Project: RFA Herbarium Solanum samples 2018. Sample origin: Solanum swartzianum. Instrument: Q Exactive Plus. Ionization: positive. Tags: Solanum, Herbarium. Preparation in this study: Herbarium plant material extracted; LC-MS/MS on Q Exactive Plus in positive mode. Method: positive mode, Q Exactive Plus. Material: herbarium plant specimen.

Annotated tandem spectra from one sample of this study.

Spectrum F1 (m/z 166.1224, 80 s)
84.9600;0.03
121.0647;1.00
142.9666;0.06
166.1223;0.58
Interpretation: Composition C10H16NO+; not identified further.
Peaks:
121.0647 C8H9O+ loss of C2H7N
166.1223 C10H16NO+ (precursor)

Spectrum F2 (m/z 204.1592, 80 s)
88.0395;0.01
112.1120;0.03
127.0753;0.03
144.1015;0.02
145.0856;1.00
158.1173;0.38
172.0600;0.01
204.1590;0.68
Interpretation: Composition C10H22NO3+; not identified further.
Peaks:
145.0856 C7H13O3+ loss of C3H9N
158.1173 C8H16NO2+ loss of C2H6O
204.1590 C10H22NO3+ (precursor)

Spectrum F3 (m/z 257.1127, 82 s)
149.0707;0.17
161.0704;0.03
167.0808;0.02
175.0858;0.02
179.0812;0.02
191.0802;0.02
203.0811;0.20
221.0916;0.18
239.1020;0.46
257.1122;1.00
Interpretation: Likely formula C11H16N2O5 ([M+H]+, ion C11H17N2O5+).
Peaks:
149.0707 C8H9N2O+
161.0704 C9H9N2O+ loss of C2H8O4
167.0808 C8H11N2O2+ loss of C3H6O3
175.0858 C10H11N2O+ loss of CH6O4
203.0811 C11H11N2O2+ loss of 3 H2O
221.0916 C11H13N2O3+ loss of 2 H2O
239.1020 C11H15N2O4+ loss of H2O
257.1122 C11H17N2O5+ (precursor)

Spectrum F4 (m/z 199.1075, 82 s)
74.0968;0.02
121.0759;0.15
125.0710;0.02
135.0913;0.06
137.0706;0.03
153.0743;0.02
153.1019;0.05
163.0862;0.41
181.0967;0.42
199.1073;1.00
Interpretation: Likely formula C9H14N2O3 ([M+H]+, ion C9H15N2O3+).
Peaks:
74.0968 C4H12N+
121.0759 C7H9N2+ loss of C2H6O3
125.0710 C6H9N2O+ loss of C3H6O2
135.0913 C8H11N2+ loss of CH2O2 + H2O
137.0706 C7H9N2O+ loss of C2H6O2
153.1019 C8H13N2O+ loss of CH2O2
163.0862 C9H11N2O+ loss of 2 H2O
181.0967 C9H13N2O2+ loss of H2O
199.1073 C9H15N2O3+ (precursor)
Chance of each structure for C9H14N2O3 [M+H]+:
0.26 2-Methyl-3-(2',3',4'-trihydroxybutyl)pyrazine, Cc1nccnc1CC(O)C(O)CO
0.22 4-(6-methylpyrazin-2-yl)butane-1,2,3-triol, Cc1cncc(CC(O)C(O)CO)n1
0.52 not listed

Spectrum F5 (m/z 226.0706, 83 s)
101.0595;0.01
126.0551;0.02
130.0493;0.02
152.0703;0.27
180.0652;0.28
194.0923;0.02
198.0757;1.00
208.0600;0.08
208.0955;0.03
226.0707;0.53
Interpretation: Composition C10H12NO5+; not identified further. Class: Carboxylic acids and derivatives.
Peaks:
152.0703 C8H10NO2+ loss of C2H2O3
180.0652 C9H10NO3+ loss of CH2O2
198.0757 C9H12NO4+ loss of CO
208.0600 C10H10NO4+ loss of H2O
226.0707 C10H12NO5+ (precursor)

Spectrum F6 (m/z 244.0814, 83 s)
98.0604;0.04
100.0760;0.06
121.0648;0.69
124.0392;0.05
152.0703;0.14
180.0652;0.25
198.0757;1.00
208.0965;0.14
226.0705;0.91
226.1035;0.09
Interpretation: Likely formula C10H13NO6 ([M+H]+, ion C10H14NO6+). Class: Carboxylic acids and derivatives.
Peaks:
98.0604 C5H8NO+
100.0760 C5H10NO+
121.0648 C8H9O+
124.0392 C6H6NO2+
152.0703 C8H10NO2+ loss of C2H4O4
180.0652 C9H10NO3+ loss of CH2O2 + H2O
198.0757 C9H12NO4+ loss of CH2O2
226.0705 C10H12NO5+ loss of H2O

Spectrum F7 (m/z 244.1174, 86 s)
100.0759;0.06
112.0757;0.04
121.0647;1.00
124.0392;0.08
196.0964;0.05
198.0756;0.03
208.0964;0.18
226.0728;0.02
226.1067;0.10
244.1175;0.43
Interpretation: Best ion formula, uncertain: C11H18NO5+.
Peaks:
100.0759 C5H10NO+
112.0757 C6H10NO+
121.0647 C8H9O+
124.0392 C6H6NO2+
196.0964 C10H14NO3+ loss of CH4O2
208.0964 C11H14NO3+ loss of 2 H2O
226.1067 C11H16NO4+ loss of H2O
244.1175 C11H18NO5+ (precursor)

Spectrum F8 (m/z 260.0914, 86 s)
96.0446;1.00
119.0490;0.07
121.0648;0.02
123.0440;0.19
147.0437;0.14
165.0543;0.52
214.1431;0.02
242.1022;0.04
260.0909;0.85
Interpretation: Likely formula C14H14NO4 ([M]+, ion C14H14NO4+).
Peaks:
96.0446 C5H6NO+
119.0490 C8H7O+
123.0440 C7H7O2+
147.0437 C9H7O2+
165.0543 C9H9O3+ loss of C5H5NO
260.0909 C14H14NO4+ (precursor)
Chance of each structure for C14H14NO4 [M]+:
0.21 O=C(O)C(Cc1ccc(O)cc1)[n+]1cccc(O)c1 (in silico)
0.79 not listed
